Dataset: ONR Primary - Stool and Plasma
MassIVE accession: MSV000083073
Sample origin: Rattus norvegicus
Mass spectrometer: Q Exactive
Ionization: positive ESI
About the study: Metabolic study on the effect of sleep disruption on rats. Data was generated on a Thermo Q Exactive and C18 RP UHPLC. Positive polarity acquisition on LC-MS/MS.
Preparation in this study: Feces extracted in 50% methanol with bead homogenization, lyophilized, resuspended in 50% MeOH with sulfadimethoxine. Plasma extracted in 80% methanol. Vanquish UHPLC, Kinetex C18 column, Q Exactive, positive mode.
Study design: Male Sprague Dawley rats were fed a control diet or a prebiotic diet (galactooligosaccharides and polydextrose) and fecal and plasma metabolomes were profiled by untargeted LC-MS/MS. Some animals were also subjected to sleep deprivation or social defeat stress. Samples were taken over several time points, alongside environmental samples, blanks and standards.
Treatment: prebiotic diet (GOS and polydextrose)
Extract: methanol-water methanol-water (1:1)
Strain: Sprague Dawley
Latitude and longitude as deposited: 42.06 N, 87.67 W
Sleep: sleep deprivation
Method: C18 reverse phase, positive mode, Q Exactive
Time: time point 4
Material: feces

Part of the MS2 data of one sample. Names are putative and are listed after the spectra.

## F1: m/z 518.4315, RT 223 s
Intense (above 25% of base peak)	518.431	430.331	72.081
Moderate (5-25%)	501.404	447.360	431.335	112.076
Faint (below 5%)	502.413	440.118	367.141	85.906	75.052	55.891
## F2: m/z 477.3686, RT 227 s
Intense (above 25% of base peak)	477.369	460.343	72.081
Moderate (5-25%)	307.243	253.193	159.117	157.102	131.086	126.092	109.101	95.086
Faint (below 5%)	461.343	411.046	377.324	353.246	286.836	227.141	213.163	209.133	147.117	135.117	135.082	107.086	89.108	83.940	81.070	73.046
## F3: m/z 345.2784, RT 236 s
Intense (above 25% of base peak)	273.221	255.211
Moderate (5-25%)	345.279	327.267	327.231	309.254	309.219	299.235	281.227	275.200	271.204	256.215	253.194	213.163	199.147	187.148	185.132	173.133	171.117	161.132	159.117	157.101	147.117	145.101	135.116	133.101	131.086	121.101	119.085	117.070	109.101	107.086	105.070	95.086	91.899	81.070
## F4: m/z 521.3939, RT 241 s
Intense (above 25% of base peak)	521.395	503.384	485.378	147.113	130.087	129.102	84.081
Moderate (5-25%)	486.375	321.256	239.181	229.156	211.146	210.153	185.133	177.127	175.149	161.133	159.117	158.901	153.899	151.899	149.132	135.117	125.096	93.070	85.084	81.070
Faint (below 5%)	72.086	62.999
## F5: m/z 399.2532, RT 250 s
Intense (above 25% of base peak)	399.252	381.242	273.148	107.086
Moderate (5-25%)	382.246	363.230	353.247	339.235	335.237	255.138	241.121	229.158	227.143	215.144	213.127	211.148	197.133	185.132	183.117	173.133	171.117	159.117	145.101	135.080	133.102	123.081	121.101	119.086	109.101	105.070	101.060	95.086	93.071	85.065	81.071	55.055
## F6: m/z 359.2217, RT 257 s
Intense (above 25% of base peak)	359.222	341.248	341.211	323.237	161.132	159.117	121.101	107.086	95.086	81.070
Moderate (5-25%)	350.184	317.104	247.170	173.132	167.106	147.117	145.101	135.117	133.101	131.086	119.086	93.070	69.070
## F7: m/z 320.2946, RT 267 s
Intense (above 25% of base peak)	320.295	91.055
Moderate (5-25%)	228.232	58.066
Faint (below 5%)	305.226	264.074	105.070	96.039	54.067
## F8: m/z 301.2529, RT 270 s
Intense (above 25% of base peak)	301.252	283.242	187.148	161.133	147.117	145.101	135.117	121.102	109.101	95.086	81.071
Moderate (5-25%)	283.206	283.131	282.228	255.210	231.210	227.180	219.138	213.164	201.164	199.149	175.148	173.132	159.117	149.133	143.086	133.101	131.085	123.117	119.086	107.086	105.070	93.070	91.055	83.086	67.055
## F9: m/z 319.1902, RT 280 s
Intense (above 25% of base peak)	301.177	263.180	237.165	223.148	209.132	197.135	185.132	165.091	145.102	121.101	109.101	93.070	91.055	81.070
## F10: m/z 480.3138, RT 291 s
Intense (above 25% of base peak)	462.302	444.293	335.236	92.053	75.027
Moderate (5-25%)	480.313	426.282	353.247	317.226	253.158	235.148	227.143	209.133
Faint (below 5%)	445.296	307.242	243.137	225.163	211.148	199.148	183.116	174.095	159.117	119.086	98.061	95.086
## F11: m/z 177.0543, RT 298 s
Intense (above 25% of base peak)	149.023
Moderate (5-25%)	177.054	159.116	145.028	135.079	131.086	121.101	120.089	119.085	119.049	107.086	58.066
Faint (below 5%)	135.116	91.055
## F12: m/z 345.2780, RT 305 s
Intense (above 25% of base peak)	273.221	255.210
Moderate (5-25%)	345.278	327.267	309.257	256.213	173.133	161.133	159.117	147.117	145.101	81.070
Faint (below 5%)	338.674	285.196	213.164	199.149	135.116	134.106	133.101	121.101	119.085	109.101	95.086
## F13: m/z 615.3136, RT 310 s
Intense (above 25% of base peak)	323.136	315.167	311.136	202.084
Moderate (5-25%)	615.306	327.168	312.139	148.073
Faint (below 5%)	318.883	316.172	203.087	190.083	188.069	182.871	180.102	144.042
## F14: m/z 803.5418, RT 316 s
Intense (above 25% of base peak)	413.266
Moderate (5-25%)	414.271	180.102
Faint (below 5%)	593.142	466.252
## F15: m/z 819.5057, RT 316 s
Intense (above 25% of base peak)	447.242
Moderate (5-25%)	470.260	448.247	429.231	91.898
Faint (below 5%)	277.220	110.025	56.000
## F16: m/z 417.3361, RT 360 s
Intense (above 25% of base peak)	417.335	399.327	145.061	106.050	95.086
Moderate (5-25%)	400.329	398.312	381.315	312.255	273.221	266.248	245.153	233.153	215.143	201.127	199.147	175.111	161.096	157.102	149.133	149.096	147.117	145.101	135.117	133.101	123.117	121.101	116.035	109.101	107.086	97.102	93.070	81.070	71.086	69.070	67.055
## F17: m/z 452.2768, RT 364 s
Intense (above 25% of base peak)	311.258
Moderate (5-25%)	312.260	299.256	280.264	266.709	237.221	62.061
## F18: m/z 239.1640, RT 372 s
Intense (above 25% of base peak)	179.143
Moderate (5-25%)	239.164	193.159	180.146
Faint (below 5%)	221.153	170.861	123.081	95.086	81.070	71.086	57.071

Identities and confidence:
F1 (518.4315): C31H56N3O3+; most likely C31H55N3O3 as [M+H]+. No structure assigned. Likely class: Steroids and steroid derivatives. (p = 0.99).
Peak assignments: 72.081 = C4H10N+; 112.076 = C6H10NO+; 430.331 = C27H44NO3+; 447.360 = C27H47N2O3+; 501.404 = C31H53N2O3+; 518.431 = precursor
F2 (477.3686): Ion formula C28H49N2O4+; adduct and structure open. Likely class: Steroids and steroid derivatives.
Peak assignments: 72.081 = C4H10N+; 81.070 = C6H9+; 89.108 = C4H13N2+; 95.086 = C7H11+; 107.086 = C8H11+; 109.101 = C8H13+; 126.092 = C7H12NO+; 131.086 = C10H11+; 135.117 = C10H15+; 147.117 = C11H15+; 157.102 = C12H13+; 159.117 = C12H15+; 209.133 = C16H17+; 213.163 = C16H21+; 460.343 = C28H46NO4+; 477.369 = precursor
F3 (345.2784): Ion formula C23H37O2+; adduct and structure open. Likely class: Steroids and steroid derivatives. (p = 0.99).
Peak assignments: 81.070 = C6H9+; 95.086 = C7H11+; 105.070 = C8H9+; 107.086 = C8H11+; 109.101 = C8H13+; 117.070 = C9H9+; 119.085 = C9H11+; 121.101 = C9H13+; 131.086 = C10H11+; 133.101 = C10H13+; 135.116 = C10H15+; 145.101 = C11H13+; 147.117 = C11H15+; 157.101 = C12H13+; 159.117 = C12H15+; 161.132 = C12H17+; 171.117 = C13H15+; 173.133 = C13H17+; 185.132 = C14H17+; 187.148 = C14H19+; 199.147 = C15H19+; 255.211 = C19H27+; 273.221 = C19H29O+; 275.200 = C18H27O2+; 281.227 = C21H29+; 345.279 = precursor
F4 (521.3939): C30H53N2O5+; most likely C30H52N2O5 as [M+H]+. No structure assigned. Likely class: Steroids and steroid derivatives.
Peak assignments: 81.070 = C6H9+; 84.081 = C5H10N+; 93.070 = C7H9+; 125.096 = C8H13O+; 129.102 = C6H13N2O+; 130.087 = C6H12NO2+; 135.117 = C10H15+; 147.113 = C6H15N2O2+; 149.132 = C11H17+; 159.117 = C12H15+; 161.133 = C12H17+; 175.149 = C13H19+; 177.127 = C12H17O+; 185.133 = C14H17+; 503.384 = C30H51N2O4+; 521.395 = precursor
F5 (399.2532): Ion formula C25H35O4+; adduct and structure open. Likely class: Prenol lipids. (p = 1.00).
Peak assignments: 55.055 = C4H7+; 81.071 = C6H9+; 85.065 = C5H9O+; 93.071 = C7H9+; 95.086 = C7H11+; 101.060 = C5H9O2+; 105.070 = C8H9+; 107.086 = C8H11+; 109.101 = C8H13+; 119.086 = C9H11+; 121.101 = C9H13+; 123.081 = C8H11O+; 133.102 = C10H13+; 135.080 = C9H11O+; 145.101 = C11H13+; 159.117 = C12H15+; 171.117 = C13H15+; 173.133 = C13H17+; 183.117 = C14H15+; 185.132 = C14H17+; 197.133 = C15H17+; 211.148 = C16H19+; 213.127 = C15H17O+; 215.144 = C15H19O+; 227.143 = C16H19O+; 255.138 = C17H19O2+; 273.148 = C17H21O3+; 335.237 = C24H31O+; 353.247 = C24H33O2+; 381.242 = C25H33O3+; 399.252 = precursor
F6 (359.2217): Ion formula C22H31O4+; adduct and structure open. (p = 0.98).
Peak assignments: 69.070 = C5H9+; 81.070 = C6H9+; 93.070 = C7H9+; 95.086 = C7H11+; 107.086 = C8H11+; 119.086 = C9H11+; 121.101 = C9H13+; 131.086 = C10H11+; 133.101 = C10H13+; 135.117 = C10H15+; 145.101 = C11H13+; 147.117 = C11H15+; 159.117 = C12H15+; 161.132 = C12H17+; 167.106 = C10H15O2+; 173.132 = C13H17+; 247.170 = C16H23O2+; 341.211 = C22H29O3+; 359.222 = precursor
Chance of each structure for C22H30O4 [M+H]+: Ferutinin, CC1=CCC2(C)CCC(O)(C(C)C)C2C(OC(=O)c2ccc(O)cc2)C1, p=0.34; Cafestol acetate, CC(=O)OCC1(O)CC23CCC4c5ccoc5CCC4(C)C2CCC1C3, p=0.08; CC12CCC(O)CC1=CCC1C2CCC2(C)C1CCC2(O)C#CC(=O)O, p=0.04; not listed, p=0.54
F7 (320.2946): C21H38NO+; most likely C21H38NO as [M]+. No structure assigned. Likely class: Benzene and substituted derivatives.
Peak assignments: 58.066 = C3H8N+; 91.055 = C7H7+; 105.070 = C8H9+; 228.232 = C14H30NO+; 320.295 = precursor
Chance of each structure for C21H38NO [M]+: benzyl-(12-hydroxydodecyl)-dimethylazanium, C[N+](C)(CCCCCCCCCCCCO)Cc1ccccc1, p=0.48; benzyl-(2-hydroxydodecyl)-dimethylazanium, CCCCCCCCCCC(O)C[N+](C)(C)Cc1ccccc1, p=0.12; benzyl-(11-hydroxydodecyl)-dimethylazanium, CC(O)CCCCCCCCCC[N+](C)(C)Cc1ccccc1, p=0.10; not listed, p=0.30
F8 (301.2529): Ion formula C21H33O+; adduct and structure open. Likely class: Steroids and steroid derivatives.
Peak assignments: 67.055 = C5H7+; 81.071 = C6H9+; 83.086 = C6H11+; 91.055 = C7H7+; 93.070 = C7H9+; 95.086 = C7H11+; 105.070 = C8H9+; 107.086 = C8H11+; 109.101 = C8H13+; 119.086 = C9H11+; 121.102 = C9H13+; 123.117 = C9H15+; 131.085 = C10H11+; 133.101 = C10H13+; 135.117 = C10H15+; 143.086 = C11H11+; 145.101 = C11H13+; 147.117 = C11H15+; 149.133 = C11H17+; 159.117 = C12H15+; 161.133 = C12H17+; 173.132 = C13H17+; 175.148 = C13H19+; 187.148 = C14H19+; 199.149 = C15H19+; 201.164 = C15H21+; 213.164 = C16H21+; 227.180 = C17H23+; 231.210 = C17H27+; 255.210 = C19H27+; 283.242 = C21H31+; 301.252 = precursor
F9 (319.1902): Ion formula C19H27O4+; adduct and structure open.
Peak assignments: 81.070 = C6H9+; 91.055 = C7H7+; 93.070 = C7H9+; 109.101 = C8H13+; 121.101 = C9H13+; 145.102 = C11H13+; 165.091 = C10H13O2+; 209.132 = C16H17+; 223.148 = C17H19+; 237.165 = C18H21+
F10 (480.3138): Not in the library, but it fragments like a known compound (CSCCNC1CCC2(C)C(C1)CC(O)C1C2CC(O)C2(C)C(C(C)CCC(=O)O)CCC12) offset by -2.0157 = -H2. So [M+H]+ of C27H45NO4S. Treat the relationship as a lead only.
Peak assignments: 75.027 = C3H7S+; 92.053 = C3H10NS+; 95.086 = C7H11+; 119.086 = C9H11+; 159.117 = C12H15+; 183.116 = C14H15+; 199.148 = C15H19+; 209.133 = C16H17+; 211.148 = C16H19+; 225.163 = C17H21+; 227.143 = C16H19O+; 317.226 = C24H29+; 335.236 = C24H31O+; 353.247 = C24H33O2+; 444.293 = C27H42NO2S+; 480.313 = precursor
F11 (177.0543): Ion formula C10H9O3+; adduct and structure open.
Peak assignments: 91.055 = C7H7+; 119.049 = C8H7O+; 145.028 = C9H5O2+; 149.023 = C8H5O3+; 177.054 = precursor
Chance of each structure for C10H10O4 [M+H-H2O]+: Monoethyl phthalate, CCOC(=O)c1ccccc1C(=O)O, p=0.18; not listed, p=0.82
F12 (345.2780): Ion formula C23H37O2+; adduct and structure open. Likely class: Steroids and steroid derivatives. (p = 0.99).
Peak assignments: 81.070 = C6H9+; 121.101 = C9H13+; 135.116 = C10H15+; 145.101 = C11H13+; 147.117 = C11H15+; 159.117 = C12H15+; 161.133 = C12H17+; 173.133 = C13H17+; 255.210 = C19H27+; 273.221 = C19H29O+; 327.267 = C23H35O+; 345.278 = precursor
F13 (615.3136): C33H44N4NaO6+; most likely C33H44N4O6 as [M+Na]+. No structure assigned. Likely class: Tetrapyrroles and derivatives. (p = 0.92).
Peak assignments: 148.073 = C7H11NNaO+; 180.102 = C10H14NO2+; 188.069 = C9H11NNaO2+; 202.084 = C10H13NNaO2+; 311.136 = C16H20N2NaO3+; 323.136 = C14H19N4O5+; 327.168 = C17H24N2NaO3+
Chance of each structure for C33H44N4O6 [M+Na]+: C=CC1=C(C)C(Cc2[nH]c(CC3=C(CCC(=O)O)C(C)C(=CC4NC(=O)C(C)C4CC)N3)c(CCC(=O)O)c2C)NC1=O, p=0.14; not listed, p=0.86
F14 (803.5418): Ion formula C48H76NaO8+; adduct and structure open.
Peak assignments: 413.266 = C24H38NaO4+
F15 (819.5057): No confident match or formula.
F16 (417.3361): Ion formula C27H45O3+; adduct and structure open. (p = 0.92).
Peak assignments: 67.055 = C5H7+; 69.070 = C5H9+; 71.086 = C5H11+; 81.070 = C6H9+; 93.070 = C7H9+; 95.086 = C7H11+; 97.102 = C7H13+; 107.086 = C8H11+; 109.101 = C8H13+; 121.101 = C9H13+; 123.117 = C9H15+; 133.101 = C10H13+; 135.117 = C10H15+; 145.101 = C11H13+; 147.117 = C11H15+; 149.096 = C10H13O+; 149.133 = C11H17+; 157.102 = C12H13+; 161.096 = C11H13O+; 175.111 = C12H15O+; 199.147 = C15H19+; 201.127 = C14H17O+; 215.143 = C15H19O+; 233.153 = C15H21O2+; 245.153 = C16H21O2+; 273.221 = C19H29O+; 381.315 = C27H41O+; 399.327 = C27H43O2+; 417.335 = precursor
Chance of each structure for C27H44O3 [M+H]+: 3beta,26-dihydroxycholest-5-en-7-one, CC(CO)CCCC(C)C1CCC2C3C(=O)C=C4CC(O)CCC4(C)C3CCC12C, p=0.11; 7-keto-25-hydroxycholesterol, CC(CCCC(C)(C)O)C1CCC2C3C(=O)C=C4CC(O)CCC4(C)C3CCC12C, p=0.05; CC(CCC(C)(C)O)C1CCC2C3C(=O)C=C4CC(C)(O)CCC4(C)C3CCC12C, p=0.03; not listed, p=0.81
F17 (452.2768): Fragments are those of a lysophosphatidylethanolamine. Mass fits LPE 16:1, C21H42NO7P, as [M+H]+.
Peak assignments: 62.061 = C2H8NO+; 237.221 = C16H29O+; 280.264 = C18H34NO+; 311.258 = C19H35O3+
F18 (239.1640): Ion formula C14H23O3+; adduct and structure open. (p = 1.00).
Peak assignments: 57.071 = C4H9+; 95.086 = C7H11+; 179.143 = C12H19O+; 193.159 = C13H21O+; 239.164 = precursor
